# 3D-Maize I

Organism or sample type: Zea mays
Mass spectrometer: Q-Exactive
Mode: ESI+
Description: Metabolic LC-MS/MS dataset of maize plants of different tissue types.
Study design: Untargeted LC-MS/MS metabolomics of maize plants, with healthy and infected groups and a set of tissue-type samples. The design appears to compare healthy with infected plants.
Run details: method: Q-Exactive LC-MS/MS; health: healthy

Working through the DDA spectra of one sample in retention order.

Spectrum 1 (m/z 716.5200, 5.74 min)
msms = [(79.0548, 0.065, "C6H7+"), (81.0705, 0.367, "C6H9+"), (83.0861, 0.133, "C6H11+"), (85.1017, 0.105, "C6H13+"), (93.0704, 0.090, "C7H9+"), (95.0860, 0.386, "C7H11+"), (97.1017, 0.083, "C7H13+"), (105.0703, 0.081, "C8H9+"), (107.0860, 0.062, "C8H11+"), (109.1015, 0.195, "C8H13+"), (121.1015, 0.076, "C9H13+"), (123.1170, 0.107, "C9H15+"), (144.0808, 0.113, "C10H10N+"), (239.2368, 0.057, "C16H31O+"), (575.5032, 1.000, "C37H67O4+"), (576.5067, 0.496), (577.5123, 0.086), (716.5282, 0.076, "C39H75NO8P+ (precursor)")]
-> [M+H]+ of PE 34:2, C39H74NO8P (rule-based lipid annotation). Sum composition; the individual chains are not resolved.

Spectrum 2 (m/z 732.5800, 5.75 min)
msms = [(81.0704, 0.126, "C6H9+"), (95.0860, 0.109, "C7H11+"), (105.0702, 0.061, "C8H9+"), (134.9818, 0.421), (144.1019, 0.176, "C7H14NO2+"), (184.0733, 0.149), (236.1491, 1.000, "C10H22NO5+"), (237.1525, 0.104), (452.3365, 0.095, "C26H46NO5+"), (470.3473, 0.200, "C26H48NO6+"), (471.3509, 0.064), (472.3623, 0.129, "C26H50NO6+"), (480.3679, 0.071, "C28H50NO5+"), (498.3785, 0.095, "C28H52NO6+"), (599.5032, 0.061, "C39H67O4+"), (621.4848, 0.366), (622.4884, 0.123), (732.5771, 0.649, "C44H78NO7+ (precursor)")]
-> DGTS 34:4, C44H77NO7, [M+H]+; DGTS or DGTA betaine lipid by its class-specific fragments. Only the total of carbons and double bonds is known.

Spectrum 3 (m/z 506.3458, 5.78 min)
msms = [(81.0705, 0.052, "C6H9+"), (93.0704, 0.048, "C7H9+"), (95.0860, 0.056, "C7H11+"), (105.0702, 0.050, "C8H9+"), (107.0858, 0.054, "C8H11+"), (109.1016, 0.051, "C8H13+"), (119.0857, 0.056, "C9H11+"), (121.1014, 0.035), (133.1010, 0.046, "C10H13+"), (144.1020, 0.100, "C7H14NO2+"), (161.1324, 0.071, "C12H17+"), (218.1382, 0.035), (236.1491, 1.000, "C10H22NO5+"), (237.1525, 0.140), (331.1986, 0.148), (488.3357, 0.198, "C29H46NO5+ loss of H2O"), (489.3398, 0.083), (506.3459, 0.848, "C29H48NO6+ (precursor)")]
-> Level 3: LDGTS 19:5 | C29H47NO6 | [M+H]+.

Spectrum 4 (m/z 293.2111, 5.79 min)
msms = [(81.0341, 0.060, "C5H5O+"), (81.0705, 0.070, "C6H9+"), (91.0547, 0.038), (93.0704, 0.050, "C7H9+"), (95.0496, 0.085, "C6H7O+"), (95.0860, 0.088, "C7H11+"), (99.0809, 0.084, "C6H11O+"), (109.1015, 0.048, "C8H13+"), (121.1014, 0.036), (133.1013, 0.034), (141.0909, 0.034), (151.1118, 1.000, "C10H15O+"), (152.1151, 0.120), (159.1168, 0.035), (177.1273, 0.102, "C12H17O+"), (275.2003, 0.050, "C18H27O2+ loss of H2O"), (277.2158, 0.045), (293.2112, 0.250, "C18H29O3+ (precursor)")]
-> The ion is C18H29O3+. Estimated probability 1.00.

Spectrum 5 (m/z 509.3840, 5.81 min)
msms = [(81.0705, 0.245, "C6H9+"), (95.0860, 0.545, "C7H11+"), (97.1016, 0.254, "C7H13+"), (107.0859, 0.506, "C8H11+"), (109.1015, 0.479, "C8H13+"), (111.0808, 0.354, "C7H11O+"), (113.0964, 0.222, "C7H13O+"), (121.1014, 0.327, "C9H13+"), (123.1170, 0.281, "C9H15+"), (125.0963, 0.417, "C8H13O+"), (135.1169, 0.308, "C10H15+"), (149.1325, 0.293, "C11H17+"), (153.0910, 1.000, "C9H13O2+"), (157.0860, 0.316, "C8H13O3+"), (167.1431, 0.244, "C11H19O+"), (171.1016, 0.568, "C9H15O3+"), (191.1794, 0.401, "C14H23+"), (209.1900, 0.264, "C14H25O+")]
-> The ion is C30H53O6+. Estimated probability 1.00.
